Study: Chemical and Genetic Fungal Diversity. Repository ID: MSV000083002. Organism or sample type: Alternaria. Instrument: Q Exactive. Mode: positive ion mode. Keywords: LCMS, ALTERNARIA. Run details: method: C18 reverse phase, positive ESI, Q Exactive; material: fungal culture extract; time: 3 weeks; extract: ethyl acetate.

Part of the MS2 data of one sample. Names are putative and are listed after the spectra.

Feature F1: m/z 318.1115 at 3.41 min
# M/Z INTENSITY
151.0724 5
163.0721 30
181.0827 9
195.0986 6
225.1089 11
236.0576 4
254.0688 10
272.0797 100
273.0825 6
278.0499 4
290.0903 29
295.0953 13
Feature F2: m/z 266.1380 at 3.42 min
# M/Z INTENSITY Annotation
69.0698 4
81.0698 4 C6H9+
95.0852 6 C7H11+
109.1009 4
121.1011 4
139.0386 8 C7H7O3+
168.0776 7
191.0697 100 C11H11O3+ (C3H9NO lost)
192.0735 7
203.1060 6 C13H15O2+ (CH5NO2 lost)
207.1151 4
223.0854 4
249.1475 8
266.1377 12 precursor
Feature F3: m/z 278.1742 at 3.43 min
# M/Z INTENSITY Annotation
67.0542 9 C5H7+
81.0697 15 C6H9+
93.0697 6 C7H9+
95.0852 14 C7H11+
107.0852 6 C8H11+
109.1009 7 C8H13+
123.1165 6 C9H15+
217.0850 8
218.1534 6 C14H20NO+ (C2H4O2 lost)
231.0645 6
232.0678 6
260.1638 44 C16H22NO2+ (H2O lost)
261.0752 8
278.1742 100 precursor
Feature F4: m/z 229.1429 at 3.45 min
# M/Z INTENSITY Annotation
57.0336 14 C3H5O+
67.0542 51 C5H7+
81.0696 10 C6H9+
83.0854 6 C6H11+
95.0852 7 C7H11+
109.1009 100 C8H13+
110.1042 5
111.0801 5 C7H11O+
119.0853 9 C9H11+
137.0959 8 C9H13O+ (C3H8O3 lost)
155.1063 13 C9H15O2+ (C3H6O2 lost)
173.1167 38 C9H17O3+ (C3H4O lost)
193.1225 4 C12H17O2+ (2 H2O lost)
229.1422 61 precursor
Feature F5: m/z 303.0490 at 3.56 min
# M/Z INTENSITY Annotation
113.0594 15
203.0697 8 C12H11O3+ (C3O4 lost)
231.0645 100 C13H11O4+ (C2O3 lost)
232.0679 8
257.0437 31 C14H9O5+ (CH2O2 lost)
259.0593 7 C14H11O5+ (CO2 lost)
261.0747 3
275.0542 13 C14H11O6+ (CO lost)
303.0489 54 precursor
Feature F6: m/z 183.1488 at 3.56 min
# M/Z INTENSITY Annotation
57.0700 19 C4H9+
72.0806 100 C4H10N+
83.0489 5 C5H7O+
100.0754 45 C5H10NO+ (C5H9N lost)
156.1378 12 C9H18NO+ (HCN lost)
Feature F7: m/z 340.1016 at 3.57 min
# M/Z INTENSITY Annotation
191.0697 8 C11H11O3+
213.0540 9 C13H9O3+
217.0852 7 C13H13O3+
219.0645 59 C12H11O4+
220.0678 5
243.0645 21 C14H11O4+ (CH7NO4 lost)
245.0437 11 C13H9O5+ (C2H9NO3 lost)
259.0593 4 C14H11O5+ (CH7NO3 lost)
261.0750 100 C14H13O5+ (CH5NO3 lost)
262.0785 9
263.0542 39 C13H11O6+ (C2H7NO2 lost)
269.0435 20 C15H9O5+ (H9NO3 lost)
287.0540 6 C15H11O6+ (2 H2O + NH3 lost)
305.0645 32 C15H13O7+ (H2O + NH3 lost)
Feature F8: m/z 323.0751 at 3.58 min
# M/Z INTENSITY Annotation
191.0698 21 C11H11O3+
213.0539 20 C13H9O3+
215.0697 8 C13H11O3+
217.0852 9 C13H13O3+
219.0645 100 C12H11O4+
220.0679 8
235.0594 7 C12H11O5+ (C3H4O3 lost)
243.0645 32 C14H11O4+ (CH4O4 lost)
245.0438 17 C13H9O5+ (C2H6O3 lost)
261.0750 77 C14H13O5+ (CH2O3 lost)
262.0782 6
263.0543 31 C13H11O6+ (C2H4O2 lost)
269.0437 19 C15H9O5+ (3 H2O lost)
305.0647 10 C15H13O7+ (H2O lost)
Feature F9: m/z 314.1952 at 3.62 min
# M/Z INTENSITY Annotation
111.0802 4
113.0593 5 C6H9O2+
139.0749 4
141.0542 5 C7H9O3+
165.0905 5 C10H13O2+
181.0854 4 C10H13O3+
207.1010 10
209.1167 17 C12H17O3+
224.1037 7
225.1114 17 C12H17O4+ (C4H11NO lost)
233.1166 4
251.1271 14 C14H19O4+ (C2H9NO lost)
269.1377 100 C14H21O5+ (C2H7N lost)
270.1412 9
Feature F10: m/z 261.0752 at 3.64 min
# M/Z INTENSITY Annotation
177.0905 15 C11H13O2+ (C3O3 lost)
187.0749 10 C12H11O2+ (C2H2O3 lost)
189.0907 3 C12H13O2+ (C2O3 lost)
191.0697 6 C11H11O3+ (C3H2O2 lost)
199.0748 3 C13H11O2+ (CH2O3 lost)
205.0854 16 C12H13O3+ (C2O2 lost)
215.0695 13 C13H11O3+ (CH2O2 lost)
216.0173 4
217.0854 44 C13H13O3+ (CO2 lost)
218.0878 3
219.0646 10 C12H11O4+ (C2H2O lost)
233.0802 20 C13H13O4+ (CO lost)
243.0645 20 C14H11O4+ (H2O lost)
261.0751 100 precursor
Feature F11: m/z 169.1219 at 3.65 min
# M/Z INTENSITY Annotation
67.0542 8 C5H7+
81.0697 13 C6H9+ (C4H8O2 lost)
91.0540 14 C7H7+ (C3H10O2 lost)
93.0696 8 C7H9+ (C3H8O2 lost)
105.0696 17 C8H9+ (C2H8O2 lost)
107.0852 28 C8H11+ (C2H6O2 lost)
109.1009 54 C8H13+ (C2H4O2 lost)
123.1165 8 C9H15+ (CH2O2 lost)
128.9504 4
133.1008 100 C10H13+ (2 H2O lost)
134.1041 8
146.9610 6
151.1113 52 C10H15O+ (H2O lost)
169.1216 7 precursor
Feature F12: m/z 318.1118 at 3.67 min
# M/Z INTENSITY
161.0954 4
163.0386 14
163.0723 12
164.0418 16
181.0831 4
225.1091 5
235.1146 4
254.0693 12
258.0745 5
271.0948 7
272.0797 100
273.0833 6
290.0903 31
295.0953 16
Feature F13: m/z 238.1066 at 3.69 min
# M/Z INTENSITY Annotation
122.0597 8 C7H8NO+
125.0230 5 C6H5O3+
139.0386 4 C7H7O3+ (C5H9NO lost)
142.0495 4 C6H8NO3+ (C6H8O lost)
148.1117 5 C10H14N+ (C2H2O4 lost)
153.0905 11 C9H13O2+ (C3H3NO2 lost)
164.1065 23 C10H14NO+ (C2H2O3 lost)
166.0494 24 C8H8NO3+ (C4H8O lost)
181.0854 6 C10H13O3+ (C2H3NO lost)
192.1013 9 C11H14NO2+ (CH2O2 lost)
197.0804 8 C10H13O4+ (C2H3N lost)
198.1120 100
210.1117 7 C11H16NO3+ (CO lost)
238.1066 9 precursor
Feature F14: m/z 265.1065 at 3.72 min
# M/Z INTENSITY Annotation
83.0489 5 C5H7O+
97.0281 5 C5H5O2+
109.1009 4
139.0387 16 C7H7O3+
139.0750 9 C8H11O2+
163.0749 5 C10H11O2+
167.0699 9 C9H11O3+ (C5H6O2 lost)
168.0776 100 C9H12O3+•
169.0813 5
173.1320 4
191.0696 5 C11H11O3+ (C3H6O2 lost)
203.1060 11 C13H15O2+ (CH2O3 lost)
219.0649 6 C12H11O4+ (C2H6O lost)
265.1062 61 precursor
Feature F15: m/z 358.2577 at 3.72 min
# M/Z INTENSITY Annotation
84.0805 6 C5H10N+
85.0646 6 C5H9O+
101.0231 16 C4H5O3+
102.0911 6 C5H12NO+
123.1164 5 C9H15+
144.0651 4 C6H10NO3+
145.0492 7 C6H9O4+
184.1691 4
201.1117 16 C10H17O4+
218.1381 23 C10H20NO4+
258.1693 100 C13H24NO4+
259.1726 9
272.0798 4
358.2576 97 precursor
Feature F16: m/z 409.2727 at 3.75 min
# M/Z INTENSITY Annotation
83.0853 15 C6H11+
191.0850 14 C15H11+
205.1007 35 C16H13+
223.1117 24 C16H15O+
223.1470 28 C17H19+
233.1316 43 C18H17+
241.1217 37 C16H17O2+
251.1425 48 C18H19O+
251.1788 16 C19H23+
261.1631 55 C20H21+
279.1735 100 C20H23O+
280.1765 13
289.1573 15
409.2718 50 precursor
Feature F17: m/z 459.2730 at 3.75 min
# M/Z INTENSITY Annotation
85.0646 82 C5H9O+
113.0593 65 C6H9O2+
209.1319 23 C16H17+
221.1322 24 C17H17+
263.1420 24
281.1533 52 C19H21O2+
299.1632 79 C19H23O3+
309.1846 23 C21H25O2+
311.1991 26 C21H27O2+
371.2009 33 C26H27O2+ (CH12O4 lost)
405.2415 32 C27H33O3+ (3 H2O lost)
423.2510 60 C27H35O4+ (2 H2O lost)
441.2620 83 C27H37O5+ (H2O lost)
459.2730 100 precursor
Feature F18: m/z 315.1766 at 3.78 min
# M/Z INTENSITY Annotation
163.0403 4
163.0722 100 C6H7N6+
164.0765 3
177.0878 19
207.0983 6
209.1140 8 C8H13N6O+
239.1244 16 C9H15N6O2+ (C3H8O2 lost)
Feature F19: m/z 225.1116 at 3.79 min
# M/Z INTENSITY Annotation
113.0594 47 C6H9O2+
123.0800 7 C8H11O+
139.0750 21 C8H11O2+ (C4H6O2 lost)
141.0542 10 C7H9O3+ (C5H8O lost)
149.0593 10 C9H9O2+ (C3H8O2 lost)
163.0723 23
165.0904 24 C10H13O2+ (C2H4O2 lost)
167.0699 10 C9H11O3+ (C3H6O lost)
179.1060 12 C11H15O2+ (CH2O2 lost)
183.1012 10 C10H15O3+ (C2H2O lost)
184.0960 29
207.0647 10
207.1010 15 C12H15O3+ (H2O lost)
225.1115 100 precursor
Feature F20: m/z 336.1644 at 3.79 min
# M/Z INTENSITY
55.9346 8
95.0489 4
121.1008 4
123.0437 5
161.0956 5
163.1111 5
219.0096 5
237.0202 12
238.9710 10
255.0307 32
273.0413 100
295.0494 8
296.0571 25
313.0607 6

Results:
F1 (318.1115): No confident match or formula.
F2 (266.1380): Ion formula C14H20NO4+; adduct and structure open.
F3 (278.1742): Ion C16H24NO3+, likely [M+H]+ of C16H23NO3; structure open.
F4 (229.1429): Ion C12H21O4+, likely [M+H]+ of C12H20O4; structure open.
F5 (303.0490): Ion formula C15H11O7+; adduct and structure open.
F6 (183.1488): Ion formula C10H19N2O+; adduct and structure open.
F7 (340.1016): Ion formula C15H18NO8+; adduct and structure open.
F8 (323.0751): Ion C15H15O8+, likely [M+H]+ of C15H14O8; structure open.
Chance of each structure for C15H14O8 [M+H]+: COc1cc(O)c(C(=O)O)c(C2=CC(=O)OC2(C)CC(=O)O)c1 0.32 | COc1cc(O)c2c(c1)C1(CC(=O)O)OC(=O)CC1(C)OC2=O 0.08 | COc1cc(O)c2c(c1)C(=CC(=O)O)C(C)(CC(=O)O)OC2=O 0.06 | none of these 0.54
F9 (314.1952): Ion formula C16H28NO5+; adduct and structure open.
F10 (261.0752): Ion formula C14H13O5+; adduct and structure open.
F11 (169.1219): Ion formula C10H17O2+; adduct and structure open. Likely class: Lactones.
F12 (318.1118): Unknown.
F13 (238.1066): Ion formula C12H16NO4+; adduct and structure open.
Chance of each structure for C12H15NO4 [M+H]+: CC1OC(=O)C(n2c(C=O)ccc2CO)C1C 0.10 | none of these 0.90
F14 (265.1065): Ion formula C14H17O5+; adduct and structure open. Likely class: Pyrans.
F15 (358.2577): Ion C19H36NO5+, likely [M+H]+ of C19H35NO5; structure open.
Chance of each structure for C19H35NO5 [M+H]+: CCCCOC(=O)CCC(=O)OCCN1C(C)(C)CC(O)CC1(C)C (in silico) 0.20 | CC(C)COC(=O)CCC(=O)OCCN1C(C)(C)CC(O)CC1(C)C (in silico) 0.03 | none of these 0.77
F16 (409.2727): Ion formula C27H37O3+; adduct and structure open.
F17 (459.2730): Ion formula C27H39O6+; adduct and structure open.
F18 (315.1766): Ion formula C12H23N6O4+; adduct and structure open. This ion alone may not settle the call.
F19 (225.1116): Ion formula C12H17O4+; adduct and structure open.
F20 (336.1644): Not annotated.
